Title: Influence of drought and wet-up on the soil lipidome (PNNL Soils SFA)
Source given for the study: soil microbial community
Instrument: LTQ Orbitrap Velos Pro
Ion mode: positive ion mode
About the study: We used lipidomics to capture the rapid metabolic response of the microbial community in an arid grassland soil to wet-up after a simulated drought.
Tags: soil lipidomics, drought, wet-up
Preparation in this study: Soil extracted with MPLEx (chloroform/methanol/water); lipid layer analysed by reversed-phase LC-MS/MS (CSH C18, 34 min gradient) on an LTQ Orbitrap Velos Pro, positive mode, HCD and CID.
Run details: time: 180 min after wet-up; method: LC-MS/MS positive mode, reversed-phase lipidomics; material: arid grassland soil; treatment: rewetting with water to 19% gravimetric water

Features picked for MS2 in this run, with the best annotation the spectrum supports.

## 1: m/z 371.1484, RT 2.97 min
strong (>30%): 299.0911 [C17H15O5+] 371.1485 [C21H23O6+ (precursor)]
medium (5-30%): 147.0439 [C9H7O2+] 179.0337 [C9H7O4+] 233.0805 [C13H13O4+] 251.0912 [C13H15O5+] 353.1380 [C21H21O5+]
weak (<5%): 163.0751 164.0830 191.0338 193.0491 209.0445 245.0839 269.0806 [C16H13O4+] 311.0912 [C18H15O5+] 325.1436 [C20H21O4+] 353.1977 353.2136
Interpretation: C21H23O6+; most likely C21H22O6 as [M+H]+. No structure assigned. Confidence 0.98.

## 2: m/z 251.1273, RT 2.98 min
strong (>30%): 195.0649 [C10H11O4+] 251.1274 [C14H19O4+ (precursor)]
medium (5-30%): 153.0544 [C8H9O3+] 177.0543 [C10H9O3+]
weak (<5%): 209.0806 215.1062 233.1170 [C14H17O3+]
Interpretation: Composition C14H19O4+; not identified further. Confidence 1.00.

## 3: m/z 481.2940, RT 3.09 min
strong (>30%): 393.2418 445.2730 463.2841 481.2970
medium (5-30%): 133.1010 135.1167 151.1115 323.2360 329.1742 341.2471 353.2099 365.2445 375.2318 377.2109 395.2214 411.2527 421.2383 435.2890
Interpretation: Unassigned.

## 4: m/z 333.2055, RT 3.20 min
strong (>30%): 209.0805 [C11H13O4+] 277.1430 [C16H21O4+] 315.1948 [C20H27O3+] 333.2036 [C20H29O4+ (precursor)]
medium (5-30%): 123.1166 [C9H15+] 189.1270 [C13H17O+] 191.0697 [C11H11O3+] 193.0855 [C11H13O3+] 223.0963 [C12H15O4+] 231.1378 [C15H19O2+] 247.1323 [C15H19O3+] 249.1118 [C14H17O4+] 249.1484 [C15H21O3+] 259.1325 [C16H19O3+] 263.1269 [C15H19O4+] 265.1430 [C15H21O4+] 297.1844 [C20H25O2+] 315.1639
Interpretation: Composition C20H29O4+; not identified further. Confidence 1.00.

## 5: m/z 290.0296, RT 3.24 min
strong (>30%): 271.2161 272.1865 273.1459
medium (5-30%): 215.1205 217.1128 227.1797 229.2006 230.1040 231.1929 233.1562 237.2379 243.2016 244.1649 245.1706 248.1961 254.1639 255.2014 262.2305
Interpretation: Unassigned.

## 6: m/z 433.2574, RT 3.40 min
strong (>30%): 397.2369 [C25H33O4+] 415.2477 [C25H35O5+] 433.2586 [C25H37O6+ (precursor)]
medium (5-30%): 285.1845 [C19H25O2+] 327.1953 [C21H27O3+] 345.2054 [C21H29O4+] 355.1934 369.2423 [C24H33O3+] 373.2005 [C22H29O5+] 379.2260 [C25H31O3+] 387.2525 [C24H35O4+]
weak (<5%): 257.1895 275.2000 [C18H27O2+] 303.1587 303.1952 313.1791 329.1745 347.1847
Interpretation: Composition C25H37O6+; not identified further. Confidence 0.99.

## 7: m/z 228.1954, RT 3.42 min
strong (>30%): 95.0852 [C7H11+] 109.1010 [C8H13+] 175.1481 [C13H19+] 193.1585 [C13H21O+] 210.1851 [C13H24NO+] 228.1955 [C13H26NO2+ (precursor)]
medium (5-30%): 97.1008 [C7H13+] 111.0802 [C7H11O+] 119.0853 [C9H11+] 123.1167 [C9H15+] 133.1010 [C10H13+] 135.1167 [C10H15+] 137.0961 147.1168 [C11H15+] 149.1325 [C11H17+] 151.1117 [C10H15O+] 151.1481 [C11H19+] 211.1692 [C13H23O2+]
Interpretation: Composition C13H26NO2+; not identified further. Likely class: Fatty Acyls. Confidence 1.00.

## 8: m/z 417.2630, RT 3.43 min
strong (>30%): 381.2417 [C25H33O3+] 399.2524 [C25H35O4+]
medium (5-30%): 325.1795 329.2105 [C21H29O3+] 339.1949 [C22H27O3+] 343.1901 [C21H27O4+] 363.2311 [C25H31O2+] 417.2639 [C25H37O5+ (precursor)]
weak (<5%): 149.1326 259.2054 273.1479 [C17H21O3+] 301.1433 311.2002 313.1790 331.1895 353.2466 357.2068 371.2575
Interpretation: Composition C25H37O5+; not identified further. Confidence 0.98.

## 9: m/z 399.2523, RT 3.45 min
strong (>30%): 381.2418 [C25H33O3+] 399.2526 [C25H35O4+ (precursor)]
medium (5-30%): 256.9644 273.1482 [C17H21O3+] 301.1431 [C18H21O4+] 311.1999 [C21H27O2+] 325.1793 [C21H25O3+] 329.2107 [C21H29O3+] 339.1949 [C22H27O3+] 343.1900 [C21H27O4+] 363.2314 [C25H31O2+] 371.2574 [C24H35O3+]
weak (<5%): 135.1166 149.1324 259.2051 [C18H27O+] 313.1795 [C20H25O3+] 331.1901 353.2467 [C24H33O2+]
Interpretation: Composition C25H35O4+; not identified further. Confidence 0.99.

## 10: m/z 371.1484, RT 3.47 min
strong (>30%): 251.0912 [C13H15O5+] 371.1486 [C21H23O6+ (precursor)]
medium (5-30%): 147.0440 [C9H7O2+] 150.0772 179.0337 [C9H7O4+] 233.0806 [C13H13O4+] 299.0911 [C17H15O5+] 353.1380 [C21H21O5+]
weak (<5%): 151.0813 193.0494 311.1255 329.1381 353.2146
Interpretation: C21H23O6+; most likely C21H22O6 as [M+H]+. No structure assigned. Confidence 0.99.

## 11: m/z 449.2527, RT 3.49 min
strong (>30%): 413.2315 [C25H33O5+] 431.2421 [C25H35O6+] 449.2527 [C25H37O7+ (precursor)]
medium (5-30%): 275.1274 [C16H19O4+] 275.2002 [C18H27O2+] 299.2004 [C20H27O2+] 301.1795 [C19H25O3+] 319.1897 [C19H27O4+] 325.1791 343.1902 [C21H27O4+] 345.1696 [C20H25O5+] 361.2006 [C21H29O5+] 363.1805 [C20H27O6+] 369.2420 [C24H33O3+] 381.1908 [C20H29O7+] 385.2369 [C24H33O4+] 387.2524 [C24H35O4+] 395.2215 [C25H31O4+]
Interpretation: C25H37O7+; most likely C25H36O7 as [M+H]+. No structure assigned. Confidence 0.95.

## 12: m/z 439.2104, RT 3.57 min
strong (>30%): 247.0961 [C14H15O4+] 263.0910 [C14H15O5+]
medium (5-30%): 136.0616 191.0337 [C10H7O4+] 245.0806 [C14H13O4+] 311.0911 [C18H15O5+] 319.1536 [C18H23O5+] 365.1380 [C22H21O5+] 367.1533 [C22H23O5+] 383.1485 [C22H23O6+] 421.2006 [C26H29O5+] 439.2149 [C26H31O6+ (precursor)]
weak (<5%): 114.1274 137.0650 152.0566 179.0336 301.1433 [C18H21O4+] 421.2743
Interpretation: Composition C26H31O6+; not identified further. Confidence 1.00.
